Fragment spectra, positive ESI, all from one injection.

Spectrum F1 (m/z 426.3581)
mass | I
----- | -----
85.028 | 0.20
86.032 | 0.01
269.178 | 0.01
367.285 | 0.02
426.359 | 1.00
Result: Composition C25H48NO4+; not identified further. Class: Fatty Acyls. tR 7.9 min.
Annotated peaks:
85.028: C4H5O2+
426.359: precursor

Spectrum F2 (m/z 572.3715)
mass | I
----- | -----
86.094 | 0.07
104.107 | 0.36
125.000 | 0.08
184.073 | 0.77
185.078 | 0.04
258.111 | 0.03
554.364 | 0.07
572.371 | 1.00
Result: Lipid: LPC 22:4 (C30H54NO7P, [M+H]+). tR 7.7 min.
Annotated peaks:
104.107: C5H14NO+
125.000: C2H6O4P+
184.073: C5H15NO4P+
572.371: precursor

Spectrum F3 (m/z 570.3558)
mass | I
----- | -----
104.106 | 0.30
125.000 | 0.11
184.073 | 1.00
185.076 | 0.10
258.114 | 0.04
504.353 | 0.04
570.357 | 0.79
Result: Level 3: LPC 22:5 | C30H52NO7P | [M+H]+. The chain is known only by its carbons and double bonds. tR 7.5 min.
Annotated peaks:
104.106: C5H14NO+
125.000: C2H6O4P+
184.073: C5H15NO4P+
570.357: precursor

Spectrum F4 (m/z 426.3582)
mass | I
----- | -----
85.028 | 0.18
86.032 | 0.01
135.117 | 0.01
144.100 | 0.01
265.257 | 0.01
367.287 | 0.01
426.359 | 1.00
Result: Composition C25H48NO4+; not identified further. Class: Fatty Acyls. tR 7.9 min.
Annotated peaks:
85.028: C4H5O2+
135.117: C10H15+
426.359: precursor

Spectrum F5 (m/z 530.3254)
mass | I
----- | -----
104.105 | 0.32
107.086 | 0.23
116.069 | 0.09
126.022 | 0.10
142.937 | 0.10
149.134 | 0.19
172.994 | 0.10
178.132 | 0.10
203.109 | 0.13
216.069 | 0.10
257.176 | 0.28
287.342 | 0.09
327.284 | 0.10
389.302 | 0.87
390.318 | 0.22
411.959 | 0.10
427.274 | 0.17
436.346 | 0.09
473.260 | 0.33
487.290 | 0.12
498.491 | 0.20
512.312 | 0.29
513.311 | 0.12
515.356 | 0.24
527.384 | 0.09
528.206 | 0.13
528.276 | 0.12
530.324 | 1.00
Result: Fragments are those of a lysophosphatidylethanolamine. Mass fits LPE 22:4, C27H48NO7P, as [M+H]+. tR 7.6 min.
Annotated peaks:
107.086: C8H11+
257.176: C17H23NO+•
512.312: C27H47NO6P+ loss of H2O
530.324: precursor

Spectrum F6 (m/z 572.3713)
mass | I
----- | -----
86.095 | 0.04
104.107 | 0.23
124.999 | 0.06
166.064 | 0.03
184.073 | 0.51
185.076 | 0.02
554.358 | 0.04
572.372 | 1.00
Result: Fragments are those of a lysophosphatidylcholine. Mass fits LPC 22:4, C30H54NO7P, as [M+H]+. tR 7.7 min.
Annotated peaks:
104.107: C5H14NO+
124.999: C2H6O4P+
166.064: C12H8N+
184.073: C5H15NO4P+
554.358: C30H53NO6P+ loss of H2O
572.372: precursor

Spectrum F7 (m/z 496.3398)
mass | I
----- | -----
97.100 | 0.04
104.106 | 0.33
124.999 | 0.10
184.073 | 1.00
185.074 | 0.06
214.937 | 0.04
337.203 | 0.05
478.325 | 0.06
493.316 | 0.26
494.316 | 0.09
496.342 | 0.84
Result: Lipid: LPC 16:0 (C24H50NO7P, [M+H]+). tR 7.7 min.
Annotated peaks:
97.100: C7H13+
104.106: C5H14NO+
124.999: C2H6O4P+
184.073: C5H15NO4P+
496.342: precursor

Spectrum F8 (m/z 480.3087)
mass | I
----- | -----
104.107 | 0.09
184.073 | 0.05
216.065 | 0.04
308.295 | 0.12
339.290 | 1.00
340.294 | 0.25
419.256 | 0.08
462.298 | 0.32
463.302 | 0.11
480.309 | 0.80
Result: Level 3: LPE 18:1 | C23H46NO7P | [M+H]+. Double-bond position and branching are not determined. tR 7.5 min.
Annotated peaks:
308.295: C20H38NO+
419.256: C21H40O6P+ loss of C2H7NO
462.298: C23H45NO6P+ loss of H2O
480.309: precursor

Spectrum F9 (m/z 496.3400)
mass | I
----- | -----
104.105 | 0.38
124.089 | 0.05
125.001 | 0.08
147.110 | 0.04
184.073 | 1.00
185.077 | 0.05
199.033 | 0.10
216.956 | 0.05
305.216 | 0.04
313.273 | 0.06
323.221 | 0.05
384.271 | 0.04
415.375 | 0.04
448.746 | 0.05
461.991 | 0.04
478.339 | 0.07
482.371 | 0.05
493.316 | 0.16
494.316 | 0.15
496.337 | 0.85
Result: Composition C24H51NO7P+; not identified further. Class: Glycerophospholipids. tR 7.7 min.
Annotated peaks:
184.073: C5H15NO4P+
313.273: C19H37O3+
496.337: precursor

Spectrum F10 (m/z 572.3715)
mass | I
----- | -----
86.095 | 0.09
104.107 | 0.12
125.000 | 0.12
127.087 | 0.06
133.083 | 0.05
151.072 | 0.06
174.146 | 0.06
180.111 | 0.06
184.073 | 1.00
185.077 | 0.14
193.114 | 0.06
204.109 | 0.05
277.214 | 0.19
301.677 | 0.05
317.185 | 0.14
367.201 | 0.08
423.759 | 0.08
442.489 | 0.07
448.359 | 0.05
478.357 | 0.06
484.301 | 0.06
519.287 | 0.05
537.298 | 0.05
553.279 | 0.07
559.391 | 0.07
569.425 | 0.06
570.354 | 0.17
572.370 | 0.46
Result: Fragments are those of a lysophosphatidylcholine. Mass fits LPC 22:4, C30H54NO7P, as [M+H]+. tR 7.6 min.
Annotated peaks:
104.107: C5H14NO+
125.000: C2H6O4P+
184.073: C5H15NO4P+
367.201: C20H32O4P+
572.370: precursor

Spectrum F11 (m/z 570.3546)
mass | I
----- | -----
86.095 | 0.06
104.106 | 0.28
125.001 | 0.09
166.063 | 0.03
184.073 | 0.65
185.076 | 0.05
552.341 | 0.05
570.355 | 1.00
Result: Fragments are those of a lysophosphatidylcholine. Mass fits LPC 22:5, C30H52NO7P, as [M+H]+. The chain is known only by its carbons and double bonds. tR 7.5 min.
Annotated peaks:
104.106: C5H14NO+
166.063: C5H13NO3P+
184.073: C5H15NO4P+
570.355: precursor

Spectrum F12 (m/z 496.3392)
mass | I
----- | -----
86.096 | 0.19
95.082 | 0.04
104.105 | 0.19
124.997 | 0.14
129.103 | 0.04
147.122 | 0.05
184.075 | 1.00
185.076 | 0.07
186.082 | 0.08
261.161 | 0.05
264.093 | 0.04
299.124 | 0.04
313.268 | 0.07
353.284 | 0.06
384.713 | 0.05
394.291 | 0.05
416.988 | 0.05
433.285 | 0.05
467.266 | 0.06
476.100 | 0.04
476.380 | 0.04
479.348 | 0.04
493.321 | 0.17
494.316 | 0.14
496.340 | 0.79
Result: Composition C24H51NO7P+; not identified further. Class: Glycerophospholipids. tR 7.7 min.
Annotated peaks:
86.096: C5H12N+
184.075: C12H10NO+
261.161: C13H26O3P+
299.124: C11H24O7P+
496.340: precursor

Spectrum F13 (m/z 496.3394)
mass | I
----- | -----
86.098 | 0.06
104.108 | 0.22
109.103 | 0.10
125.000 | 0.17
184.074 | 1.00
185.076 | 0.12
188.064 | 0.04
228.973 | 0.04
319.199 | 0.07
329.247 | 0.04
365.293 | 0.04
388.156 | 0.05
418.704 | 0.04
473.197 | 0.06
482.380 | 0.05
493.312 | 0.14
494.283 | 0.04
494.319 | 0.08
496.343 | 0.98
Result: Fragments are those of a lysophosphatidylcholine. Mass fits LPC 16:0, C24H50NO7P, as [M+H]+. tR 7.7 min.
Annotated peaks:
125.000: C2H6O4P+
184.074: C5H15NO4P+
329.247: C22H33O2+
496.343: precursor

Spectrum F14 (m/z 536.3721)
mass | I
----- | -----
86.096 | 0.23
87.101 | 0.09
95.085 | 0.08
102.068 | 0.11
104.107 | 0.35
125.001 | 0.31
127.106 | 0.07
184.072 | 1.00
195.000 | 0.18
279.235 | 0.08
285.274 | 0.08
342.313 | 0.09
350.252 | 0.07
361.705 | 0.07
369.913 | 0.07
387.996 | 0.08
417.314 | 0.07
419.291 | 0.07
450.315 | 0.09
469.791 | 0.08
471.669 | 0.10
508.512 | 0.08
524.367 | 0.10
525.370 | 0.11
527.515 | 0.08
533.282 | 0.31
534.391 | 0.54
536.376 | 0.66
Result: Fragments are those of a lysophosphatidylcholine. Mass fits LPC 19:1, C27H54NO7P, as [M+H]+. Double-bond position and branching are not determined. tR 8.0 min.
Annotated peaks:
86.096: C5H12N+
95.085: C7H11+
104.107: C5H14NO+
184.072: C9H12O4+•
419.291: C22H44O5P+
536.376: precursor

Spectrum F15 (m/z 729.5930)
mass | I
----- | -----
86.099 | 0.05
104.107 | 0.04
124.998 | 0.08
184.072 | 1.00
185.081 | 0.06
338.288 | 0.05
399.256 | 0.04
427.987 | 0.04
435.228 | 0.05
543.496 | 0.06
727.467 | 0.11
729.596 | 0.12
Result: SM 36:2;O2, C41H81N2O6P, [M+H]+; sphingomyelin by its class-specific fragments. Only the total of carbons and double bonds is known. tR 8.1 min.
Annotated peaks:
104.107: C5H14NO+
124.998: C4HN2O3+
184.072: C5H15NO4P+
729.596: precursor

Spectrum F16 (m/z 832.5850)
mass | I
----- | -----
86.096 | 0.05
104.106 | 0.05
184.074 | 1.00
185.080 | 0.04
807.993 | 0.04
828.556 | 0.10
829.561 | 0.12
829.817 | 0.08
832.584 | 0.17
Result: phosphatidylcholine; PC 40:7; C48H82NO8P; [M+H]+. Sum composition; the individual chains are not resolved. tR 8.0 min.
Annotated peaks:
86.096: C5H12N+
104.106: C5H14NO+
184.074: C5H15NO4P+
185.080: C9H13O4+
832.584: precursor

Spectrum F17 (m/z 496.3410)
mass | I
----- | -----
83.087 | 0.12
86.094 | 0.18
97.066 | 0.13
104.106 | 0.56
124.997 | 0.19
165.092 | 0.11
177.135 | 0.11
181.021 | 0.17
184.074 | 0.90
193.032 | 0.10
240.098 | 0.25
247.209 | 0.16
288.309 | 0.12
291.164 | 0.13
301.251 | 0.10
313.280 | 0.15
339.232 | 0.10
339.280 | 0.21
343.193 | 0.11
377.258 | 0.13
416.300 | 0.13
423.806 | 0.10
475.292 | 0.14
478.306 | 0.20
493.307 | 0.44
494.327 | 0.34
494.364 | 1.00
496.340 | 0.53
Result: lysophosphatidylcholine; LPC 16:0; C24H50NO7P; [M+H]+. The spectrum gives chain length, not branching or attachment site. tR 8.0 min.
Annotated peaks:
104.106: C5H14NO+
184.074: C5H15NO4P+
240.098: C8H19NO5P+
496.340: precursor

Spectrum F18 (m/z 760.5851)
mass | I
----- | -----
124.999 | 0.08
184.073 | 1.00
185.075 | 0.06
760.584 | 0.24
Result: Lipid: PC 34:1 (C42H82NO8P, [M+H]+). Only the total of carbons and double bonds is known. tR 7.7 min.
Annotated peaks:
124.999: C2H6O4P+
184.073: C5H15NO4P+
760.584: precursor

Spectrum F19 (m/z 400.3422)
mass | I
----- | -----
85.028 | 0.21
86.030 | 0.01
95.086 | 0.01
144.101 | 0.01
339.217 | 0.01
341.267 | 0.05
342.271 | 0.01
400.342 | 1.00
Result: Fragments are those of a acylcarnitine. Mass fits CAR 16:0, C23H45NO4, as [M+H]+. The spectrum gives chain length, not branching or attachment site. tR 7.7 min.
Annotated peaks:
85.028: C4H5O2+
95.086: C7H11+
144.101: C7H14NO2+
341.267: C20H37O4+ loss of C3H9N
400.342: precursor

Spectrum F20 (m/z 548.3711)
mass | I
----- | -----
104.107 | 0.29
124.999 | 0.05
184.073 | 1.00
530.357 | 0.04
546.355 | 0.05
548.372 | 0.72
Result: lysophosphatidylcholine; LPC 20:2; C28H54NO7P; [M+H]+. tR 7.8 min.
Annotated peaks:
104.107: C5H14NO+
124.999: C2H6O4P+
184.073: C5H15NO4P+
530.357: C28H53NO6P+ loss of H2O
548.372: precursor

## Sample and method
Organism: Homo sapiens
Acquired on: maXis 4G
Preparation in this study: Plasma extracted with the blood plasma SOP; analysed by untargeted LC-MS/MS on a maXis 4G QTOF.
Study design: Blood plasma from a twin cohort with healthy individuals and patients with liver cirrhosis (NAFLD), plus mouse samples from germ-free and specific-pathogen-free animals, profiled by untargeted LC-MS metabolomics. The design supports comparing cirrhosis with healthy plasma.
Material: blood plasma
Clinical group: liver cirrhosis
Title: Nobel twin study blood plasma
